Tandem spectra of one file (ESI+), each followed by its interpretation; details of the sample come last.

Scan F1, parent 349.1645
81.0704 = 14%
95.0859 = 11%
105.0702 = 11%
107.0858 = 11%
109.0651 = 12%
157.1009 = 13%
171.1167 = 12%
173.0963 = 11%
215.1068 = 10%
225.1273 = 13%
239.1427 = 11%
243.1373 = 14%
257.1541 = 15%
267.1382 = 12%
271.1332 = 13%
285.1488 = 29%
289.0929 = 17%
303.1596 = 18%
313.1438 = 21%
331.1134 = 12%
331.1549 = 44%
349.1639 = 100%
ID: Likely formula C19H24O6 ([M+H]+, ion C19H25O6+). Estimated probability 0.86. Retention time: 5.5 min.
Peaks:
  m/z 349.1639 C19H25O6+ precursor
  m/z 331.1549 C19H23O5+ loss of H2O
  m/z 313.1438 C19H21O4+ loss of 2 H2O
  m/z 303.1596 C18H23O4+ loss of CH2O2
  m/z 285.1488 C18H21O3+ loss of CH2O2 + H2O
  m/z 271.1332 C17H19O3+ loss of C2H6O3
  m/z 267.1382 C18H19O2+ loss of CH6O4
  m/z 257.1541 C17H21O2+ loss of C2H4O4
  m/z 239.1427 C17H19O+
  m/z 225.1273 C16H17O+
  m/z 215.1068 C14H15O2+
  m/z 173.0963 C12H13O+
  m/z 171.1167 C13H15+
  m/z 157.1009 C12H13+
  m/z 109.0651 C7H9O+
  m/z 107.0858 C8H11+
  m/z 105.0702 C8H9+
  m/z 95.0859 C7H11+
  m/z 81.0704 C6H9+

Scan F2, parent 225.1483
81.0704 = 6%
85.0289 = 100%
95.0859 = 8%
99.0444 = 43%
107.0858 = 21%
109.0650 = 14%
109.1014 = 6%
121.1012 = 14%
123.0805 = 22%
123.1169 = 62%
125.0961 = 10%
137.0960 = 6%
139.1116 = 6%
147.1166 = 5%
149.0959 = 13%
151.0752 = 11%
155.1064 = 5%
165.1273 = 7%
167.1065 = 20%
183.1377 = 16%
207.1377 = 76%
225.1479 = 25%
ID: The ion is C13H21O3+. Estimated probability 1.00. Retention time: 5.1 min.
Peaks:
  m/z 225.1479 C13H21O3+ precursor
  m/z 207.1377 C13H19O2+ loss of H2O
  m/z 183.1377 C11H19O2+ loss of C2H2O
  m/z 167.1065 C10H15O2+ loss of C3H6O
  m/z 165.1273 C11H17O+ loss of C2H4O2
  m/z 155.1064 C9H15O2+ loss of C4H6O
  m/z 151.0752 C9H11O2+ loss of C4H10O
  m/z 149.0959 C10H13O+ loss of C3H8O2
  m/z 147.1166 C11H15+ loss of C2H6O3
  m/z 139.1116 C9H15O+ loss of C4H6O2
  m/z 137.0960 C9H13O+ loss of C4H8O2
  m/z 125.0961 C8H13O+
  m/z 123.1169 C9H15+
  m/z 123.0805 C8H11O+
  m/z 109.1014 C8H13+
  m/z 109.0650 C7H9O+
  m/z 107.0858 C8H11+
  m/z 99.0444 C5H7O2+
  m/z 95.0859 C7H11+
  m/z 85.0289 C4H5O2+
  m/z 81.0704 C6H9+

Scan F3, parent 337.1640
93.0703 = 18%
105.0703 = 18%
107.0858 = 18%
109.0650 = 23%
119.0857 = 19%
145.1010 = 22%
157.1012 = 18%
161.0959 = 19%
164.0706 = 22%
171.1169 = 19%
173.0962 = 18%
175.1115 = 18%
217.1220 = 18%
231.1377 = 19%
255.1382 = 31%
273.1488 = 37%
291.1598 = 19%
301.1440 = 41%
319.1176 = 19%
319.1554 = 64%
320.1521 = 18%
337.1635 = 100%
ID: Likely formula C18H24O6 ([M+H]+, ion C18H25O6+). Estimated probability 0.92. Retention time: 5.1 min.
Peaks:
  m/z 337.1635 C18H25O6+ precursor
  m/z 319.1554 C18H23O5+ loss of H2O
  m/z 301.1440 C18H21O4+ loss of 2 H2O
  m/z 291.1598 C17H23O4+ loss of CH2O2
  m/z 273.1488 C17H21O3+ loss of CH2O2 + H2O
  m/z 255.1382 C17H19O2+ loss of CH6O4
  m/z 231.1377 C15H19O2+
  m/z 217.1220 C14H17O2+
  m/z 175.1115 C12H15O+
  m/z 173.0962 C12H13O+
  m/z 171.1169 C13H15+
  m/z 161.0959 C11H13O+
  m/z 157.1012 C12H13+
  m/z 145.1010 C11H13+
  m/z 119.0857 C9H11+
  m/z 109.0650 C7H9O+
  m/z 107.0858 C8H11+
  m/z 105.0703 C8H9+
  m/z 93.0703 C7H9+

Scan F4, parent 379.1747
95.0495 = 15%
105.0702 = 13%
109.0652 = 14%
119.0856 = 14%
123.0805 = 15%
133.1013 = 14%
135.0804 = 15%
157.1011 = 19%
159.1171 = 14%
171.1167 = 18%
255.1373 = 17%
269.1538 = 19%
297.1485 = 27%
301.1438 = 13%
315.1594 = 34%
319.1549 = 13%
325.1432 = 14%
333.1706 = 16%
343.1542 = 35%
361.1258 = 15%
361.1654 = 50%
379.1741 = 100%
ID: Likely formula C20H26O7 ([M+H]+, ion C20H27O7+). Estimated probability 0.94. Retention time: 5.5 min.
Peaks:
  m/z 379.1741 C20H27O7+ precursor
  m/z 361.1654 C20H25O6+ loss of H2O
  m/z 343.1542 C20H23O5+ loss of 2 H2O
  m/z 333.1706 C19H25O5+ loss of CH2O2
  m/z 319.1549 C18H23O5+ loss of C2H4O2
  m/z 315.1594 C19H23O4+ loss of CH2O2 + H2O
  m/z 301.1438 C18H21O4+ loss of C2H6O3
  m/z 297.1485 C19H21O3+ loss of CH6O4
  m/z 269.1538 C18H21O2+
  m/z 171.1167 C13H15+
  m/z 159.1171 C12H15+
  m/z 157.1011 C12H13+
  m/z 135.0804 C9H11O+
  m/z 123.0805 C8H11O+
  m/z 119.0856 C9H11+
  m/z 109.0652 C7H9O+
  m/z 105.0702 C8H9+
  m/z 95.0495 C6H7O+

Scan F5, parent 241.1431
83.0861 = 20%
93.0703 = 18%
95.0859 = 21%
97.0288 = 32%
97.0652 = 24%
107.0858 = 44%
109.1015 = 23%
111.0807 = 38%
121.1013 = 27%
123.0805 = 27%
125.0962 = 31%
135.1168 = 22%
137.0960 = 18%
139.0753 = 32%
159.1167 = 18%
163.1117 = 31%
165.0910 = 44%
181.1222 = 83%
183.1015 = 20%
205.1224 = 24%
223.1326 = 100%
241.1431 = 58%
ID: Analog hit: 2-((1S)-1-Hydroxypentyl)-4-methoxy-2,3-dihydropyran-6-one | CCCCC(O)C1CC(OC)=CC(=O)O1 | [M+H]+ | delta +26.0157 | +C2H2. That gives C13H20O4 ([M+H]+). The scaffold is a hypothesis. Retention time: 5.0 min.
Peaks:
  m/z 241.1431 C13H21O4+ precursor
  m/z 223.1326 C13H19O3+ loss of H2O
  m/z 205.1224 C13H17O2+ loss of 2 H2O
  m/z 183.1015 C10H15O3+ loss of C3H6O
  m/z 181.1222 C11H17O2+ loss of C2H4O2
  m/z 165.0910 C10H13O2+ loss of C3H8O2
  m/z 163.1117 C11H15O+ loss of C2H6O3
  m/z 139.0753 C8H11O2+
  m/z 137.0960 C9H13O+
  m/z 135.1168 C10H15+
  m/z 125.0962 C8H13O+
  m/z 123.0805 C8H11O+
  m/z 111.0807 C7H11O+
  m/z 109.1015 C8H13+
  m/z 107.0858 C8H11+
  m/z 97.0652 C6H9O+
  m/z 95.0859 C7H11+
  m/z 93.0703 C7H9+
  m/z 83.0861 C6H11+

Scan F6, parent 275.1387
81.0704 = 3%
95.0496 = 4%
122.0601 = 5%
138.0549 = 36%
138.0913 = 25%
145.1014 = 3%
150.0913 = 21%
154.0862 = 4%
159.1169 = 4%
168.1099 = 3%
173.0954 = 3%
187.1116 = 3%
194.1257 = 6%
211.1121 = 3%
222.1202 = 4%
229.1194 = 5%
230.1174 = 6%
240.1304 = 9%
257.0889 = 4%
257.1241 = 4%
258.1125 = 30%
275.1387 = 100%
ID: Likely formula C15H18N2O3 ([M+H]+, ion C15H19N2O3+). Estimated probability 0.93. Retention time: 5.0 min.
Peaks:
  m/z 275.1387 C15H19N2O3+ precursor
  m/z 258.1125 C15H16NO3+ loss of NH3
  m/z 230.1174 C14H16NO2+ loss of CH3NO
  m/z 187.1116 C13H15O+ loss of C2H4N2O2
  m/z 159.1169 C12H15+
  m/z 154.0862 C8H12NO2+
  m/z 150.0913 C9H12NO+
  m/z 145.1014 C11H13+
  m/z 138.0913 C8H12NO+
  m/z 138.0549 C7H8NO2+
  m/z 122.0601 C7H8NO+
  m/z 95.0496 C6H7O+
  m/z 81.0704 C6H9+

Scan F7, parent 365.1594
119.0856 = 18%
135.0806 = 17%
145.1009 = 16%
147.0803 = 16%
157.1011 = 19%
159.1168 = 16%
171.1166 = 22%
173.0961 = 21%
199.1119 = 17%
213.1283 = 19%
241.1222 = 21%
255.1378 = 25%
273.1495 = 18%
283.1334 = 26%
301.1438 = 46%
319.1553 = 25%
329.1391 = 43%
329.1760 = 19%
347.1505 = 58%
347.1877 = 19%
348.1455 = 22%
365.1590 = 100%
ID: Likely formula C19H24O7 ([M+H]+, ion C19H25O7+). Estimated probability 0.91. Retention time: 5.0 min.
Peaks:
  m/z 365.1590 C19H25O7+ precursor
  m/z 347.1505 C19H23O6+ loss of H2O
  m/z 329.1391 C19H21O5+ loss of 2 H2O
  m/z 319.1553 C18H23O5+ loss of CH2O2
  m/z 301.1438 C18H21O4+ loss of CH2O2 + H2O
  m/z 283.1334 C18H19O3+ loss of CH6O4
  m/z 273.1495 C17H21O3+ loss of C2H4O4
  m/z 255.1378 C17H19O2+
  m/z 241.1222 C16H17O2+
  m/z 213.1283 C15H17O+
  m/z 199.1119 C14H15O+
  m/z 173.0961 C12H13O+
  m/z 171.1166 C13H15+
  m/z 159.1168 C12H15+
  m/z 157.1011 C12H13+
  m/z 147.0803 C10H11O+
  m/z 145.1009 C11H13+
  m/z 135.0806 C9H11O+
  m/z 119.0856 C9H11+

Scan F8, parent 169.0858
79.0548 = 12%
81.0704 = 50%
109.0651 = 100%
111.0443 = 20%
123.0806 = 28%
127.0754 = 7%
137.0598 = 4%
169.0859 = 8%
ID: Likely formula C9H12O3 ([M+H]+, ion C9H13O3+). Estimated probability 0.95. Retention time: 5.0 min.
Peaks:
  m/z 169.0859 C9H13O3+ precursor
  m/z 137.0598 C8H9O2+ loss of CH4O
  m/z 127.0754 C7H11O2+ loss of C2H2O
  m/z 123.0806 C8H11O+ loss of CH2O2
  m/z 111.0443 C6H7O2+ loss of C3H6O
  m/z 109.0651 C7H9O+ loss of C2H4O2
  m/z 81.0704 C6H9+ loss of C3H4O3
  m/z 79.0548 C6H7+ loss of C3H6O3
Structure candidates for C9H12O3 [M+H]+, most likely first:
  0.22 3-methyl-2-(3-oxobutyl)-2H-furan-5-one, CC(=O)CCC1OC(=O)C=C1C
  0.10 3,5-dimethyl-5-(2-oxopropyl)furan-2-one, CC(=O)CC1(C)C=C(C)C(=O)O1
  0.05 CC(=O)CCC1=C(C)COC1=O (in silico)
  0.63 something else

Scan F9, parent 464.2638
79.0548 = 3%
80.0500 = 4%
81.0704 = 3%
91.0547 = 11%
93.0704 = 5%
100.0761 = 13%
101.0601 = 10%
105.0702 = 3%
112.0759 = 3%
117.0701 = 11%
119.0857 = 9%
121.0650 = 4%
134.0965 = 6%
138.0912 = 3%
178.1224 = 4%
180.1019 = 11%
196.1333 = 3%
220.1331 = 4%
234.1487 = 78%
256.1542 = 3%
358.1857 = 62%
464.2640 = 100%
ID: The ion is C25H38NO7+. Estimated probability 0.93. Retention time: 5.5 min.
Peaks:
  m/z 464.2640 C25H38NO7+ precursor
  m/z 234.1487 C14H20NO2+
  m/z 220.1331 C13H18NO2+
  m/z 196.1333 C11H18NO2+
  m/z 180.1019 C10H14NO2+
  m/z 178.1224 C11H16NO+
  m/z 138.0912 C8H12NO+
  m/z 134.0965 C9H12N+
  m/z 121.0650 C8H9O+
  m/z 119.0857 C9H11+
  m/z 117.0701 C9H9+
  m/z 101.0601 C5H9O2+
  m/z 100.0761 C5H10NO+
  m/z 93.0704 C7H9+
  m/z 91.0547 C7H7+
  m/z 80.0500 C5H6N+

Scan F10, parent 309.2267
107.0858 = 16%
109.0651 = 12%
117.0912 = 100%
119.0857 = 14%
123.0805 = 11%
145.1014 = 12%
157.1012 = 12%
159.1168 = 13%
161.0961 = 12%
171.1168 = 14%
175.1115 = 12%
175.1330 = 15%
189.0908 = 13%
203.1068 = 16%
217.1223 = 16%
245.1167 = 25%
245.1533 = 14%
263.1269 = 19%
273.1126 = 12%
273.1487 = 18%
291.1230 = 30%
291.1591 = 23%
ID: Likely formula C15H32O6 ([M+H]+, ion C15H33O6+). Estimated probability 0.97. Retention time: 5.4 min.
Peaks:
  m/z 175.1330 C9H19O3+
  m/z 161.0961 C11H13O+
  m/z 159.1168 C12H15+
  m/z 157.1012 C12H13+
  m/z 145.1014 C11H13+
  m/z 123.0805 C8H11O+
  m/z 119.0857 C9H11+
  m/z 117.0912 C6H13O2+
  m/z 109.0651 C7H9O+
  m/z 107.0858 C8H11+

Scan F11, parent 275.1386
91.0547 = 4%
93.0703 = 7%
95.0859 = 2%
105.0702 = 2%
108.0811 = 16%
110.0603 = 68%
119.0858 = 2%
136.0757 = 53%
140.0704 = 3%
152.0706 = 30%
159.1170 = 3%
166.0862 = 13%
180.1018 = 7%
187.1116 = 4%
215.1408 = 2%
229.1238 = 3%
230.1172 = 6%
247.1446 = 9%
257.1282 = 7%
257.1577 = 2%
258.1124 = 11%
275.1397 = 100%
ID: The ion is C15H19N2O3+. Estimated probability 0.94. Retention time: 5.3 min.
Peaks:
  m/z 275.1397 C15H19N2O3+ precursor
  m/z 258.1124 C15H16NO3+ loss of NH3
  m/z 257.1282 C15H17N2O2+ loss of H2O
  m/z 247.1446 C14H19N2O2+ loss of CO
  m/z 230.1172 C14H16NO2+ loss of CH3NO
  m/z 187.1116 C13H15O+ loss of C2H4N2O2
  m/z 180.1018 C10H14NO2+ loss of C5H5NO
  m/z 166.0862 C9H12NO2+
  m/z 159.1170 C12H15+
  m/z 152.0706 C8H10NO2+
  m/z 140.0704 C7H10NO2+
  m/z 136.0757 C8H10NO+
  m/z 110.0603 C6H8NO+
  m/z 108.0811 C7H10N+
  m/z 93.0703 C7H9+
  m/z 91.0547 C7H7+

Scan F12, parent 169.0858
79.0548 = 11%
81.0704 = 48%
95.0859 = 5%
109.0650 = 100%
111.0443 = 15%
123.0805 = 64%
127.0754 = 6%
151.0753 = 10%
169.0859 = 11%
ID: The ion is C9H13O3+. Estimated probability 1.00. Retention time: 5.2 min.
Peaks:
  m/z 169.0859 C9H13O3+ precursor
  m/z 151.0753 C9H11O2+ loss of H2O
  m/z 127.0754 C7H11O2+ loss of C2H2O
  m/z 123.0805 C8H11O+ loss of CH2O2
  m/z 111.0443 C6H7O2+ loss of C3H6O
  m/z 109.0650 C7H9O+ loss of C2H4O2
  m/z 95.0859 C7H11+ loss of C2H2O3
  m/z 81.0704 C6H9+ loss of C3H4O3
  m/z 79.0548 C6H7+ loss of C3H6O3

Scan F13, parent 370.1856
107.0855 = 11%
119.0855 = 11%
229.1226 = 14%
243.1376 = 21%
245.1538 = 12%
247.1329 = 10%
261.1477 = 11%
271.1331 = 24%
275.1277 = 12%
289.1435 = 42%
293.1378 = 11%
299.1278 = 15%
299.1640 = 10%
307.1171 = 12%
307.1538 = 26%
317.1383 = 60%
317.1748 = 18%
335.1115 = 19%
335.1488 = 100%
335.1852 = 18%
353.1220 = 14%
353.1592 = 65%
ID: Likely formula C18H24O7 ([M+NH4]+, ion C18H28NO7+). Estimated probability 0.97. Retention time: 5.0 min.
Peaks:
  m/z 335.1488 C18H23O6+ loss of H2O + NH3
  m/z 317.1383 C18H21O5+ loss of 2 H2O + NH3
  m/z 307.1538 C17H23O5+ loss of CH5NO2
  m/z 299.1278 C18H19O4+ loss of H9NO3
  m/z 289.1435 C17H21O4+ loss of CH7NO3
  m/z 275.1277 C16H19O4+ loss of C2H9NO3
  m/z 271.1331 C17H19O3+ loss of CH9NO4
  m/z 247.1329 C15H19O3+
  m/z 245.1538 C16H21O2+
  m/z 229.1226 C15H17O2+
  m/z 119.0855 C9H11+
  m/z 107.0855 C8H11+

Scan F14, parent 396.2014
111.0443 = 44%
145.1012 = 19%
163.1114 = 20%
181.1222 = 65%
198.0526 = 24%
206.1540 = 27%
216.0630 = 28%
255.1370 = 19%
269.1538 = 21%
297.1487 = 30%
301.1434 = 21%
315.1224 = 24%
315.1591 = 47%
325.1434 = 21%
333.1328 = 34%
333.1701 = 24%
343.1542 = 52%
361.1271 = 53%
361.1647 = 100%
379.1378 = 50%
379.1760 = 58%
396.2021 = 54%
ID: The ion is C20H30NO7+. Estimated probability 1.00. Retention time: 5.1 min.
Peaks:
  m/z 396.2021 C20H30NO7+ precursor
  m/z 379.1760 C20H27O7+ loss of NH3
  m/z 361.1647 C20H25O6+ loss of H2O + NH3
  m/z 343.1542 C20H23O5+ loss of 2 H2O + NH3
  m/z 333.1701 C19H25O5+ loss of CH5NO2
  m/z 325.1434 C20H21O4+ loss of H9NO3
  m/z 315.1591 C19H23O4+ loss of CH7NO3
  m/z 301.1434 C18H21O4+ loss of C2H9NO3
  m/z 297.1487 C19H21O3+ loss of CH9NO4
  m/z 269.1538 C18H21O2+
  m/z 216.0630 C9H12O6+•
  m/z 206.1540 C13H20NO+
  m/z 198.0526 C9H10O5+•
  m/z 181.1222 C11H17O2+
  m/z 163.1114 C11H15O+
  m/z 145.1012 C11H13+
  m/z 111.0443 C6H7O2+

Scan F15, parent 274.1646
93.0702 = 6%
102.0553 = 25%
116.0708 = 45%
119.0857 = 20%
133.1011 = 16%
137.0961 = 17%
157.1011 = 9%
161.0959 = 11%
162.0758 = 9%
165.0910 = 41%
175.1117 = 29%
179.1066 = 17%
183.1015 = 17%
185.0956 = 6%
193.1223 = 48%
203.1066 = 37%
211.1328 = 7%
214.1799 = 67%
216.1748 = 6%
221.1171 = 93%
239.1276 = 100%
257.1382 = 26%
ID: The ion is C13H24NO5+. Estimated probability 1.00. Retention time: 5.2 min.
Peaks:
  m/z 257.1382 C13H21O5+ loss of NH3
  m/z 239.1276 C13H19O4+ loss of H2O + NH3
  m/z 221.1171 C13H17O3+ loss of 2 H2O + NH3
  m/z 211.1328 C12H19O3+ loss of CH5NO2
  m/z 203.1066 C13H15O2+ loss of H9NO3
  m/z 193.1223 C12H17O2+ loss of CH7NO3
  m/z 185.0956 C13H13O+ loss of H11NO4
  m/z 183.1015 C10H15O3+ loss of C3H9NO2
  m/z 179.1066 C11H15O2+ loss of C2H9NO3
  m/z 175.1117 C12H15O+ loss of CH9NO4
  m/z 165.0910 C10H13O2+
  m/z 162.0758 C6H12NO4+
  m/z 161.0959 C11H13O+
  m/z 157.1011 C12H13+
  m/z 137.0961 C9H13O+
  m/z 119.0857 C9H11+
  m/z 93.0702 C7H9+

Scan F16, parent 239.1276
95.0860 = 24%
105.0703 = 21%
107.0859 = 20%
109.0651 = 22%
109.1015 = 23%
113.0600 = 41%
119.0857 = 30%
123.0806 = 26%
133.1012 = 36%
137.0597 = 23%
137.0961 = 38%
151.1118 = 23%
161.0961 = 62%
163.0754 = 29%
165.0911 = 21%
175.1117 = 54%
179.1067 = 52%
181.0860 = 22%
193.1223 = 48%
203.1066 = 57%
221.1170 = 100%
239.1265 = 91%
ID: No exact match. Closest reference: artemisinin, CC1CCC2C(C)C(=O)OC3OC4(C)CCC1C32OO4 ([M+H-H2O]+ 265.1434), shifted by -26.0157 (-C2H2). That gives C13H19O4+. Treat the relationship as a lead only. Co-elutes with F15, which gives this ion as a fragment: possibly formed in the source. Retention time: 5.2 min.
Peaks:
  m/z 239.1265 C13H19O4+ precursor
  m/z 221.1170 C13H17O3+ loss of H2O
  m/z 203.1066 C13H15O2+ loss of 2 H2O
  m/z 193.1223 C12H17O2+ loss of CH2O2
  m/z 181.0860 C10H13O3+ loss of C3H6O
  m/z 179.1067 C11H15O2+ loss of C2H4O2
  m/z 175.1117 C12H15O+ loss of CH2O2 + H2O
  m/z 165.0911 C10H13O2+ loss of C3H6O2
  m/z 163.0754 C10H11O2+ loss of C3H8O2
  m/z 161.0961 C11H13O+ loss of C2H6O3
  m/z 151.1118 C10H15O+ loss of C3H4O3
  m/z 137.0961 C9H13O+
  m/z 123.0806 C8H11O+
  m/z 119.0857 C9H11+
  m/z 109.0651 C7H9O+
  m/z 107.0859 C8H11+
  m/z 105.0703 C8H9+
  m/z 95.0860 C7H11+

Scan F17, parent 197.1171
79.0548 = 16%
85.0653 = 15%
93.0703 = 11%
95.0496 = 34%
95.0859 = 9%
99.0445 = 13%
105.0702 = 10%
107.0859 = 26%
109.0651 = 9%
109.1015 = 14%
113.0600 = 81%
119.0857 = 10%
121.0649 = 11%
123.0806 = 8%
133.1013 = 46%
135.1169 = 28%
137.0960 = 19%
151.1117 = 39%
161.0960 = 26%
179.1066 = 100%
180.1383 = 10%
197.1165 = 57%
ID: The ion is C11H17O3+. Estimated probability 1.00. Retention time: 5.0 min.
Peaks:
  m/z 197.1165 C11H17O3+ precursor
  m/z 179.1066 C11H15O2+ loss of H2O
  m/z 161.0960 C11H13O+ loss of 2 H2O
  m/z 151.1117 C10H15O+ loss of CH2O2
  m/z 137.0960 C9H13O+ loss of C2H4O2
  m/z 135.1169 C10H15+ loss of CH2O3
  m/z 123.0806 C8H11O+ loss of C3H6O2
  m/z 121.0649 C8H9O+ loss of C3H8O2
  m/z 119.0857 C9H11+ loss of C2H6O3
  m/z 113.0600 C6H9O2+ loss of C5H8O
  m/z 109.1015 C8H13+ loss of C3H4O3
  m/z 109.0651 C7H9O+ loss of C4H8O2
  m/z 107.0859 C8H11+ loss of C3H6O3
  m/z 105.0702 C8H9+ loss of C3H8O3
  m/z 99.0445 C5H7O2+ loss of C6H10O
  m/z 95.0859 C7H11+
  m/z 95.0496 C6H7O+
  m/z 93.0703 C7H9+
  m/z 85.0653 C5H9O+
  m/z 79.0548 C6H7+
Structure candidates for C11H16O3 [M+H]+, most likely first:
  0.37 Loliolide, CC1(C)CC(O)CC2(C)OC(=O)C=C12
  0.63 something else

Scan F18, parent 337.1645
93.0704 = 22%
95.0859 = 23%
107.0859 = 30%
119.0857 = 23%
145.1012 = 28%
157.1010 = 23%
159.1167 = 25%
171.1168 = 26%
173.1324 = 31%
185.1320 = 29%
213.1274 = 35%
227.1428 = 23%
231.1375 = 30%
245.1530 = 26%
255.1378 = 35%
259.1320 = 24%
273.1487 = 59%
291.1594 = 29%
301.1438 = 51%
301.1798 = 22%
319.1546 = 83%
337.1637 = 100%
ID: Likely formula C18H24O6 ([M+H]+, ion C18H25O6+). Estimated probability 0.92. Retention time: 5.5 min.
Peaks:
  m/z 337.1637 C18H25O6+ precursor
  m/z 319.1546 C18H23O5+ loss of H2O
  m/z 301.1438 C18H21O4+ loss of 2 H2O
  m/z 291.1594 C17H23O4+ loss of CH2O2
  m/z 273.1487 C17H21O3+ loss of CH2O2 + H2O
  m/z 255.1378 C17H19O2+ loss of CH6O4
  m/z 227.1428 C16H19O+
  m/z 213.1274 C15H17O+
  m/z 185.1320 C14H17+
  m/z 173.1324 C13H17+
  m/z 171.1168 C13H15+
  m/z 159.1167 C12H15+
  m/z 157.1010 C12H13+
  m/z 145.1012 C11H13+
  m/z 119.0857 C9H11+
  m/z 107.0859 C8H11+
  m/z 95.0859 C7H11+
  m/z 93.0704 C7H9+

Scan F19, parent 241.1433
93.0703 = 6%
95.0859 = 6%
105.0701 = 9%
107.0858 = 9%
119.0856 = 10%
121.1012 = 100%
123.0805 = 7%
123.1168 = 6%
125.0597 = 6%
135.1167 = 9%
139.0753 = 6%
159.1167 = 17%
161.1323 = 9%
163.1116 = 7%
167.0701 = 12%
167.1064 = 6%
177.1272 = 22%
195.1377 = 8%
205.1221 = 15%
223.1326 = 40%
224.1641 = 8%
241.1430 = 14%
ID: Likely formula C13H20O4 ([M+H]+, ion C13H21O4+). Estimated probability 0.96. Retention time: 5.1 min.
Peaks:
  m/z 241.1430 C13H21O4+ precursor
  m/z 223.1326 C13H19O3+ loss of H2O
  m/z 205.1221 C13H17O2+ loss of 2 H2O
  m/z 195.1377 C12H19O2+ loss of CH2O2
  m/z 177.1272 C12H17O+ loss of CH2O2 + H2O
  m/z 167.1064 C10H15O2+ loss of C3H6O2
  m/z 167.0701 C9H11O3+ loss of C4H10O
  m/z 163.1116 C11H15O+ loss of C2H6O3
  m/z 161.1323 C12H17+ loss of CH4O4
  m/z 159.1167 C12H15+ loss of CH6O4
  m/z 139.0753 C8H11O2+
  m/z 135.1167 C10H15+
  m/z 125.0597 C7H9O2+
  m/z 123.1168 C9H15+
  m/z 123.0805 C8H11O+
  m/z 119.0856 C9H11+
  m/z 107.0858 C8H11+
  m/z 105.0701 C8H9+
  m/z 95.0859 C7H11+
  m/z 93.0703 C7H9+

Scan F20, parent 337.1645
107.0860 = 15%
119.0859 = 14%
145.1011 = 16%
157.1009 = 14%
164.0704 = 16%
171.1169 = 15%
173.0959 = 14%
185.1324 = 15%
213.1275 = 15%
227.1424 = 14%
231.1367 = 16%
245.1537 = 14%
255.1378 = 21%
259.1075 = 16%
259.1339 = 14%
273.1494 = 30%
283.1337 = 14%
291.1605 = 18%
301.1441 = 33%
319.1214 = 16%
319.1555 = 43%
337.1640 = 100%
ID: The ion is C18H25O6+. Estimated probability 1.00. Retention time: 5.3 min.
Peaks:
  m/z 337.1640 C18H25O6+ precursor
  m/z 319.1555 C18H23O5+ loss of H2O
  m/z 301.1441 C18H21O4+ loss of 2 H2O
  m/z 291.1605 C17H23O4+ loss of CH2O2
  m/z 283.1337 C18H19O3+ loss of 3 H2O
  m/z 273.1494 C17H21O3+ loss of CH2O2 + H2O
  m/z 259.1339 C16H19O3+ loss of C2H6O3
  m/z 255.1378 C17H19O2+ loss of CH6O4
  m/z 245.1537 C16H21O2+ loss of C2H4O4
  m/z 213.1275 C15H17O+
  m/z 185.1324 C14H17+
  m/z 173.0959 C12H13O+
  m/z 171.1169 C13H15+
  m/z 157.1009 C12H13+
  m/z 145.1011 C11H13+
  m/z 119.0859 C9H11+
  m/z 107.0860 C8H11+

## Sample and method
Source given for the study: environmental samples
MS platform: Q Exactive
Study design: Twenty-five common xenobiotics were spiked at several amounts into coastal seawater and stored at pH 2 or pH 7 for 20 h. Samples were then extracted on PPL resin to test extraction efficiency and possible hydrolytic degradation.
This injection: treatment: xenobiotic mix spike; time: 20 h; storage ph: 7; setting: coastal seawater pier; material: seawater extracted on PPL resin; dose: 0 ng
Title: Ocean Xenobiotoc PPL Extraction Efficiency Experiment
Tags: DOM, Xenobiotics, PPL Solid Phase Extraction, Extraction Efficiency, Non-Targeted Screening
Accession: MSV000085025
